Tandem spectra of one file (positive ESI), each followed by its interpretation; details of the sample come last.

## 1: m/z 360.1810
318.9021 3
260.1147 6
245.0332 7
185.0813 5 C9H13O4+
164.0794 4
163.0756 100 C10H11O2+
149.0597 14 C9H9O2+
140.0683 11
129.0181 16 C5H5O4+
127.0390 4 C6H7O3+
112.0867 4
105.0336 51 C7H5O+
85.0286 6 C4H5O2+
70.0655 3
Annotation: C20H26NO5+; most likely C20H22O5 as [M+NH4]+. No structure assigned. Likely class: Benzene and substituted derivatives. Retention time: 0.8 min.
Candidates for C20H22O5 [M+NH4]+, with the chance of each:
  Di(propylene glycol) dibenzoate, CC(COCC(C)OC(=O)c1ccccc1)OC(=O)c1ccccc1: 30%
  2-(2-benzoyloxypropoxy)propyl benzoate, CC(COC(=O)c1ccccc1)OCC(C)OC(=O)c1ccccc1: 14%
  3-(3-benzoyloxypropoxy)propyl benzoate, O=C(OCCCOCCCOC(=O)c1ccccc1)c1ccccc1: 8%
  2-(1-benzoyloxypropan-2-yloxy)propyl benzoate, CC(COC(=O)c1ccccc1)OC(C)COC(=O)c1ccccc1: 7%
  other: 41%

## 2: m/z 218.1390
207.0545 11
194.9444 6
189.0438 25
173.1371 11
172.1335 100 C9H18NO2+
171.0326 10
158.0810 6 C7H12NO3+
144.1019 7 C7H14NO2+
111.0807 6 C7H11O+
104.0707 15 C4H10NO2+
98.0966 12 C6H12N+
95.0493 7 C6H7O+
87.0442 29 C4H7O2+
69.0703 8 C5H9+
Annotation: Composition C10H20NO4+; not identified further. Likely class: Carboxylic acids and derivatives. Retention time: 0.7 min.

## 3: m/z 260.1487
219.0181 25
178.0388 20
143.0704 10 C7H11O3+
137.0599 100 C8H9O2+
118.0861 22
117.0545 11 C5H9O3+
113.0598 31 C6H9O2+
109.0648 12 C7H9O+
99.0441 11 C5H7O2+
97.0650 23 C6H9O+
95.0494 13 C6H7O+
83.0493 12 C5H7O+
74.0966 13
70.0654 26
Annotation: Composition C12H22NO5+; not identified further. Retention time: 0.8 min.

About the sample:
Source: Homo sapiens
Acquired on: Q Exactive
Time: day 2
Extract: ethanol-water (9:1)
Material: arm skin swab
Method: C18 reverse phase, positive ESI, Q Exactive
Tags: SEED, untargeted metabolomics, fecal
